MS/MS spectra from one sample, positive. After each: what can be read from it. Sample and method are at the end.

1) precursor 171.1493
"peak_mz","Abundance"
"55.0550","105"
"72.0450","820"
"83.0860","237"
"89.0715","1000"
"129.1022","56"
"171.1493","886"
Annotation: C9H19N2O+; most likely C9H18N2O as [M+H]+. No structure assigned. (p = 0.90). RT 1.8 min.
Peaks:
55.0550: C4H7+
72.0450: C3H6NO+ (loss of C6H13N)
83.0860: C6H11+ (loss of C3H8N2O)
89.0715: C3H9N2O+ (loss of C6H10)
129.1022: C6H13N2O+ (loss of C3H6)
171.1493: precursor
Possible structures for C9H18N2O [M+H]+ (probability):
3-Cyclohexyl-1,1-dimethylurea, CN(C)C(=O)NC1CCCCC1: 0.28
none of these: 0.72

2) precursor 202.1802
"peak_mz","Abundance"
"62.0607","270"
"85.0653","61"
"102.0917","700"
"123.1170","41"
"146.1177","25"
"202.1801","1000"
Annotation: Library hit: 4-Hydroxy-1-(2-hydroxyethyl)-2,2,6,6-tetramethylpiperidine; C11H23NO2; [M+H]+; CC1(C)CC(O)CC(C)(C)N1CCO. RT 0.9 min.
Peaks:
62.0607: C2H8NO+
85.0653: C5H9O+
102.0917: C5H12NO+
123.1170: C9H15+ (loss of C2H9NO2)
146.1177: C7H16NO2+ (loss of C4H8)
202.1801: precursor

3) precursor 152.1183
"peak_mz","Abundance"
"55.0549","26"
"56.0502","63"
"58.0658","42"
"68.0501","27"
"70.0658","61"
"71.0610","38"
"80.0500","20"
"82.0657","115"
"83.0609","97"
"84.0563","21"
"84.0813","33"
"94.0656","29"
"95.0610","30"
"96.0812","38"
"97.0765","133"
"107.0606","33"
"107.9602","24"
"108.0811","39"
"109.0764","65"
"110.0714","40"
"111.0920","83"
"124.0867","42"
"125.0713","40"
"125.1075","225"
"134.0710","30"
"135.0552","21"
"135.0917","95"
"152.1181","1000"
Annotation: The ion is C8H14N3+. (p = 0.99). RT 0.3 min.
Peaks:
55.0549: C4H7+ (loss of C4H7N3)
56.0502: C3H6N+ (loss of C5H8N2)
58.0658: C3H8N+ (loss of C5H6N2)
68.0501: C4H6N+ (loss of C4H8N2)
70.0658: C4H8N+ (loss of C4H6N2)
71.0610: C3H7N2+ (loss of C5H7N)
80.0500: C5H6N+ (loss of C3H8N2)
82.0657: C5H8N+ (loss of C3H6N2)
83.0609: C4H7N2+ (loss of C4H7N)
84.0563: C3H6N3+ (loss of C5H8)
84.0813: C5H10N+ (loss of C3H4N2)
94.0656: C6H8N+ (loss of C2H6N2)
95.0610: C5H7N2+ (loss of C3H7N)
96.0812: C6H10N+ (loss of C2H4N2)
97.0765: C5H9N2+ (loss of C3H5N)
107.0606: C6H7N2+ (loss of C2H7N)
108.0811: C7H10N+ (loss of CH4N2)
109.0764: C6H9N2+ (loss of C2H5N)
110.0714: C5H8N3+ (loss of C3H6)
111.0920: C6H11N2+ (loss of C2H3N)
124.0867: C6H10N3+ (loss of C2H4)
125.1075: C7H13N2+ (loss of HCN)
135.0917: C8H11N2+ (loss of NH3)
152.1181: precursor

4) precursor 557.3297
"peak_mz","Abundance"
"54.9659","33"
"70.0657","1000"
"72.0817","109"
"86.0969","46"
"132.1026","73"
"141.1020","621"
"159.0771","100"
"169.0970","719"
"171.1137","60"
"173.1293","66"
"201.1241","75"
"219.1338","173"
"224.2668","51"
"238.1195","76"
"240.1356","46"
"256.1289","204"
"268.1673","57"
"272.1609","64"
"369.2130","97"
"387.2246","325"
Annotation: C25H45N6O8+; most likely C25H44N6O8 as [M+H]+. No structure assigned. (p = 0.99). RT 3.6 min.
Peaks:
70.0657: C4H8N+
72.0817: C4H10N+
86.0969: C5H12N+
132.1026: C6H14NO2+
141.1020: C7H13N2O+
159.0771: C6H11N2O3+
169.0970: C8H13N2O2+
171.1137: C8H15N2O2+
173.1293: C8H17N2O2+
201.1241: C9H17N2O3+
219.1338: C9H19N2O4+
238.1195: C11H16N3O3+
240.1356: C11H18N3O3+
272.1609: C12H22N3O4+
387.2246: C17H31N4O6+

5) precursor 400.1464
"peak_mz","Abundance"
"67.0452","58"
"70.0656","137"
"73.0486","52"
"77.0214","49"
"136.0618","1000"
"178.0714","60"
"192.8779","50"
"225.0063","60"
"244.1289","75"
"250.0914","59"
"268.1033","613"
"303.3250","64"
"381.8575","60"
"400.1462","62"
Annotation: C15H22N5O8+; most likely C15H21N5O8 as [M+H]+. No structure assigned. (p = 0.95). RT 1.4 min.
Peaks:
70.0656: C4H8N+
136.0618: C5H6N5+
178.0714: C6H12NO5+
244.1289: C10H18N3O4+
268.1033: C9H18NO8+
400.1462: precursor
Possible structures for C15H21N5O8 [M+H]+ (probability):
OCC1OC(Nc2ncnc3c2ncn3C2OC(CO)C(O)C2O)C(O)C1O: 0.16
Nc1ncnc2c1ncn2C1OC(COC2OC(CO)C(O)C2O)C(O)C1O: 0.04
none of these: 0.80

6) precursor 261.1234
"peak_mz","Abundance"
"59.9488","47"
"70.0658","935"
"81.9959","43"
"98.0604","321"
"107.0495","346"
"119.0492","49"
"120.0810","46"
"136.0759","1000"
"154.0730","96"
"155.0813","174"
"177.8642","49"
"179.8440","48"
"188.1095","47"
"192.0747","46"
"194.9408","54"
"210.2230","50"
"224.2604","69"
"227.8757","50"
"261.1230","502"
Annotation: [M+H]+ of cyclo(tyrosyl-prolyl) (C14H16N2O3); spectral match. O=C1C(Cc2ccc(O)cc2)N=C(O)C2CCCN12 A positional isomer or stereoisomer could give the same spectrum. Compound class: Organic acids and derivatives / Carboxylic acids and derivatives. RT 3.4 min.
Peaks:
70.0658: C4H8N+ pyrrolinium (proline/pyrrolidine immonium)
98.0604: C5H8NO+
107.0495: C7H7O+ hydroxybenzyl
119.0492: C8H7O+
136.0759: C8H10NO+ tyrosine immonium
155.0813: C7H11N2O2+
261.1230: precursor

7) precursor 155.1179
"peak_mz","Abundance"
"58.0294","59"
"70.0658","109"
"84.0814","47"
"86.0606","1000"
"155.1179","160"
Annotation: The ion is C8H15N2O+. (p = 1.00). RT 0.9 min.
Peaks:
58.0294: C2H4NO+ (loss of C6H11N)
70.0658: C4H8N+ (loss of C4H7NO)
84.0814: C5H10N+ (loss of C3H5NO)
86.0606: C4H8NO+ (loss of C4H7N)
155.1179: precursor

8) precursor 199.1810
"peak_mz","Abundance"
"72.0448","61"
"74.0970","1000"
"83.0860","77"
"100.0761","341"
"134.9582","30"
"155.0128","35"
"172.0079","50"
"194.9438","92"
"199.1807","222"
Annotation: C11H23N2O+; most likely C11H22N2O as [M+H]+. No structure assigned. Likely class: Organic carbonic acids and derivatives. (p = 0.94). RT 0.3 min.
Peaks:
72.0448: C3H6NO+
74.0970: C4H12N+
83.0860: C6H11+
100.0761: C5H10NO+ (loss of C6H13N)
199.1807: precursor
Possible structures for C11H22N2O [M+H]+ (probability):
3-cyclohexyl-1,1-diethylurea, CCN(CC)C(=O)NC1CCCCC1: 0.20
none of these: 0.80

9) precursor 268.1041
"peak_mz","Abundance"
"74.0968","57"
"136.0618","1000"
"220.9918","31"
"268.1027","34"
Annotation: C10H14N5O4+; most likely C10H13N5O4 as [M+H]+. No structure assigned. (p = 0.74). RT 1.6 min.
Peaks:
136.0618: C5H6N5+
268.1027: precursor
Possible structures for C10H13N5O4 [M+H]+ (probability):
2-(hydroxymethyl)-5-(2-imino-1H-purin-9-yl)oxolane-3,4-diol, N=c1nc2c(c[nH]1)ncn2C1OC(CO)C(O)C1O: 0.15
Adenosine, Nc1ncnc2c1ncn2C1OC(CO)C(O)C1O: 0.08
Nc1nncc2c1ncn2C1OC(CO)C(O)C1O: 0.05
none of these: 0.72

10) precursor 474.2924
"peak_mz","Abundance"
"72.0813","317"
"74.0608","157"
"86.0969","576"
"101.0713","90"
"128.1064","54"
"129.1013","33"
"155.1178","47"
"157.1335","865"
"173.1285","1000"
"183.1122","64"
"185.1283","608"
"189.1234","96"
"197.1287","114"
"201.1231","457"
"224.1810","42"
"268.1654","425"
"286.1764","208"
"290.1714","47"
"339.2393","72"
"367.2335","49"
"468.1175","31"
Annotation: C21H40N5O7+; most likely C21H39N5O7 as [M+H]+. No structure assigned. (p = 0.99). RT 3.1 min.
Peaks:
72.0813: C4H10N+
74.0608: C3H8NO+
86.0969: C5H12N+
101.0713: C4H9N2O+
128.1064: C7H14NO+
155.1178: C8H15N2O+
157.1335: C8H17N2O+
173.1285: C8H17N2O2+
185.1283: C9H17N2O2+
189.1234: C8H17N2O3+
197.1287: C10H17N2O2+
201.1231: C9H17N2O3+
268.1654: C13H22N3O3+
286.1764: C13H24N3O4+
290.1714: C12H24N3O5+
Possible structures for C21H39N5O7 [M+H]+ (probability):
CC(C)CC(NC(=O)C(C)N)C(=O)NC(C(=O)NC(C(=O)NC(C)C(=O)O)C(C)C)C(C)O (in silico): 0.14
none of these: 0.86

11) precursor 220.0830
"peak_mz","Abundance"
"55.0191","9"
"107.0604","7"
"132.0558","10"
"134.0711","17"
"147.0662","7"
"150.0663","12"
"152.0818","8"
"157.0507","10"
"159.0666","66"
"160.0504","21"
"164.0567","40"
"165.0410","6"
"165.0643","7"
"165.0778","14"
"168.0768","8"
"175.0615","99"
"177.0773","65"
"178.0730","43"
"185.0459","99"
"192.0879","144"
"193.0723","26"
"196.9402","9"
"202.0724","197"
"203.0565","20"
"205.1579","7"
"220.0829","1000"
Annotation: Level 2: C9H9N5O2 | [M+H]+ | CCC(=O)c1cnc2[nH]c(N)nc(=O)c2n1. RT 3.7 min.
Peaks:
107.0604: C6H7N2+
132.0558: C7H6N3+ (loss of C2H4N2O2)
134.0711: C7H8N3+ (loss of C2H2N2O2)
147.0662: C7H7N4+ (loss of C2H3NO2)
150.0663: C7H8N3O+ (loss of C2H2N2O)
152.0818: C7H10N3O+ (loss of C2N2O)
157.0507: C8H5N4+ (loss of CH5NO2)
159.0666: C8H7N4+ (loss of CH3NO2)
160.0504: C8H6N3O+ (loss of CH4N2O)
164.0567: C6H6N5O+ (loss of C3H4O)
165.0410: C6H5N4O2+ (loss of C3H5N)
165.0778: C7H9N4O+ (loss of C2HNO)
175.0615: C8H7N4O+ (loss of CH3NO)
177.0773: C8H9N4O+ (loss of HNCO)
178.0730: C7H8N5O+ (loss of C2H2O)
185.0459: C9H5N4O+ (loss of H2O + NH3)
192.0879: C8H10N5O+ (loss of CO)
193.0723: C8H9N4O2+ (loss of HCN)
202.0724: C9H8N5O+ (loss of H2O)
203.0565: C9H7N4O2+ (loss of NH3)
220.0829: precursor

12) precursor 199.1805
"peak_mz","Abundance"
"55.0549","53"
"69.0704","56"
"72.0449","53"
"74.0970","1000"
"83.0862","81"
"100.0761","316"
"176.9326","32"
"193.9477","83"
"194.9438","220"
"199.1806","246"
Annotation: C11H23N2O+; most likely C11H22N2O as [M+H]+. No structure assigned. Likely class: Organic carbonic acids and derivatives. (p = 0.94). RT 0.7 min.
Peaks:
55.0549: C4H7+
69.0704: C5H9+
72.0449: C3H6NO+
74.0970: C4H12N+
83.0862: C6H11+
100.0761: C5H10NO+ (loss of C6H13N)
199.1806: precursor
Possible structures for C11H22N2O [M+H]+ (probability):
3-cyclohexyl-1,1-diethylurea, CCN(CC)C(=O)NC1CCCCC1: 0.20
none of these: 0.80

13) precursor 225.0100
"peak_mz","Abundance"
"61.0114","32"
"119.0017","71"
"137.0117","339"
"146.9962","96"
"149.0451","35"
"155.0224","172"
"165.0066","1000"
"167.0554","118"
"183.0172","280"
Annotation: Best ion formula, uncertain: C7H10KN2O2S+. (p = 0.85). RT 1.0 min.
Peaks:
119.0017: C4H4KN2+
137.0117: C4H6KN2O+ (loss of C3H4OS)
146.9962: C5H4KN2O+ (loss of C2H6OS)
155.0224: C4H8KN2O2+ (loss of C3H2S)
165.0066: C5H6KN2O2+ (loss of C2H4S)

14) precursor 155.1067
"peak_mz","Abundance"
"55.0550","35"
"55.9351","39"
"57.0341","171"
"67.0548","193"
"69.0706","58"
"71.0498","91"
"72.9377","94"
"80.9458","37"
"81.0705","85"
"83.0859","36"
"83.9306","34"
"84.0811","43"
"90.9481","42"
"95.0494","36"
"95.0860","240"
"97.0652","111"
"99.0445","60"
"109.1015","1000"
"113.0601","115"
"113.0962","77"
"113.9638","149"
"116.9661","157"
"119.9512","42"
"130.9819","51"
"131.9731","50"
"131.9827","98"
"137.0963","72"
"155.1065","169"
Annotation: C9H15O2+; most likely C9H14O2 as [M+H]+. No structure assigned. (p = 0.85). RT 2.7 min.
Peaks:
57.0341: C3H5O+ (loss of C6H10O)
67.0548: C5H7+ (loss of C4H8O2)
69.0706: C5H9+ (loss of C4H6O2)
71.0498: C4H7O+ (loss of C5H8O)
81.0705: C6H9+ (loss of C3H6O2)
95.0860: C7H11+ (loss of C2H4O2)
97.0652: C6H9O+ (loss of C3H6O)
99.0445: C5H7O2+ (loss of C4H8)
109.1015: C8H13+ (loss of CH2O2)
113.0601: C6H9O2+ (loss of C3H6)
113.0962: C7H13O+ (loss of C2H2O)
137.0963: C9H13O+ (loss of H2O)
155.1065: precursor

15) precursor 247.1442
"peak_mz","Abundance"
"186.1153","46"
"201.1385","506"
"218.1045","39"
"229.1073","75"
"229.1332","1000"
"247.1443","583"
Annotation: The ion is C14H19N2O2+. (p = 1.00). RT 3.5 min.
Peaks:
201.1385: C13H17N2+ (loss of CH2O2)
229.1332: C14H17N2O+ (loss of H2O)
247.1443: precursor

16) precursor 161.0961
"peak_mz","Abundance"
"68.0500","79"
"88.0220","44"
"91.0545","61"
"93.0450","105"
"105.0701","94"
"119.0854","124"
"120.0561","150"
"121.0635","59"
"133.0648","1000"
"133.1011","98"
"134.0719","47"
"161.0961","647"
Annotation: The ion is C11H13O+. (p = 1.00). RT 0.3 min.
Peaks:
91.0545: C7H7+ (loss of C4H6O)
105.0701: C8H9+ (loss of C3H4O)
119.0854: C9H11+ (loss of C2H2O)
133.0648: C9H9O+ (loss of C2H4)
133.1011: C10H13+ (loss of CO)
161.0961: precursor
Possible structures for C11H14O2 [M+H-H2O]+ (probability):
3-(4-ethylphenyl)propanoic Acid, CCc1ccc(CCC(=O)O)cc1: 0.12
Ethyl 3-phenylpropionate, CCOC(=O)CCc1ccccc1: 0.06
none of these: 0.82

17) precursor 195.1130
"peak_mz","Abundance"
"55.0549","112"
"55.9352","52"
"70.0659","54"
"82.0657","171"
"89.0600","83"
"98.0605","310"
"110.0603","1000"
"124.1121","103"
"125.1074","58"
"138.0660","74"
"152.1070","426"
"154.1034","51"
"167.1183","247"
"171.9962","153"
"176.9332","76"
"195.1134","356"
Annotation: The ion is C10H15N2O2+. (p = 0.99). RT 2.9 min.
Peaks:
55.0549: C4H7+
70.0659: C4H8N+
82.0657: C5H8N+
98.0605: C5H8NO+ (loss of C5H7NO)
110.0603: C6H8NO+ (loss of C4H7NO)
124.1121: C8H14N+ (loss of C2HNO2)
125.1074: C7H13N2+ (loss of C3H2O2)
152.1070: C9H14NO+ (loss of HNCO)
167.1183: C9H15N2O+ (loss of CO)
195.1134: precursor

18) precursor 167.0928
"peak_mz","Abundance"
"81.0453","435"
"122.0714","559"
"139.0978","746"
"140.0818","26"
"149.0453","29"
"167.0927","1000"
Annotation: The ion is C7H11N4O+. (p = 1.00). RT 0.9 min.
Peaks:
81.0453: C4H5N2+ (loss of C3H6N2O)
122.0714: C6H8N3+ (loss of CH3NO)
139.0978: C6H11N4+ (loss of CO)
167.0927: precursor

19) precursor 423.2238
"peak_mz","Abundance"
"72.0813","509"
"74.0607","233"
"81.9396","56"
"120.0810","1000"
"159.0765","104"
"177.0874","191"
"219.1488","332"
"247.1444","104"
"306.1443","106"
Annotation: C20H31N4O6+; most likely C20H30N4O6 as [M+H]+. No structure assigned. Likely class: Polypeptides. (p = 0.99). RT 2.1 min.
Peaks:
72.0813: C4H10N+
74.0607: C3H8NO+
120.0810: C8H10N+
159.0765: C6H11N2O3+
177.0874: C6H13N2O4+
219.1488: C13H19N2O+
247.1444: C14H19N2O2+
Possible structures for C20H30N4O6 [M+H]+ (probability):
CC(C)C(N)C(=O)NC(Cc1ccccc1)C(=O)NC(C(=O)NCC(=O)O)C(C)O (in silico): 0.07
CC(C)C(NC(=O)C(N)Cc1ccccc1)C(=O)NC(C(=O)NCC(=O)O)C(C)O (in silico): 0.06
none of these: 0.87

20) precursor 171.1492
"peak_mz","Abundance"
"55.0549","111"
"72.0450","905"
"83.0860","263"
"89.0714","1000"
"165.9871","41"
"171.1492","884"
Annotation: C9H19N2O+; most likely C9H18N2O as [M+H]+. No structure assigned. (p = 0.90). RT 2.4 min.
Peaks:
55.0549: C4H7+
72.0450: C3H6NO+ (loss of C6H13N)
83.0860: C6H11+ (loss of C3H8N2O)
89.0714: C3H9N2O+ (loss of C6H10)
171.1492: precursor
Possible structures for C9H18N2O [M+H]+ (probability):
3-Cyclohexyl-1,1-dimethylurea, CN(C)C(=O)NC1CCCCC1: 0.28
none of these: 0.72

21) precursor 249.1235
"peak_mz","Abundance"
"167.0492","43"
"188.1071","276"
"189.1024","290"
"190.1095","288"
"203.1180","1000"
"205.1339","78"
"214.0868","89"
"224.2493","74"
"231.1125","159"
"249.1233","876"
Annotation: C13H17N2O3+; most likely C13H16N2O3 as [M+H]+. No structure assigned. (p = 0.70). RT 3.3 min.
Peaks:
167.0492: C12H7O+ (loss of CH10N2O2)
188.1071: C12H14NO+ (loss of CH3NO2)
189.1024: C11H13N2O+ (loss of C2H4O2)
203.1180: C12H15N2O+ (loss of CH2O2)
205.1339: C12H17N2O+ (loss of CO2)
214.0868: C13H12NO2+ (loss of H2O + NH3)
231.1125: C13H15N2O2+ (loss of H2O)
249.1233: precursor

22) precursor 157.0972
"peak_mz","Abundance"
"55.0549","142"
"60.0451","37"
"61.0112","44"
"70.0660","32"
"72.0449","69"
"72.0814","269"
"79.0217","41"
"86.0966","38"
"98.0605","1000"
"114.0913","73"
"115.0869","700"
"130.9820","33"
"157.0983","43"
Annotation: The ion is C7H13N2O2+. (p = 1.00). RT 1.2 min.
Peaks:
55.0549: C4H7+
72.0449: C3H6NO+ (loss of C4H7NO)
72.0814: C4H10N+ (loss of C3H3NO2)
98.0605: C5H8NO+ (loss of C2H5NO)
114.0913: C6H12NO+ (loss of HNCO)
115.0869: C5H11N2O+ (loss of C2H2O)
157.0983: precursor

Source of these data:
Organism or sample type: Synechococcus elongatus PCC 6301
Mass spectrometer: Q Exactive HF
Material: culture supernatant (SPE)
Method: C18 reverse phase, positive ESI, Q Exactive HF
Extract: solid-phase extraction of supernatant
Dataset: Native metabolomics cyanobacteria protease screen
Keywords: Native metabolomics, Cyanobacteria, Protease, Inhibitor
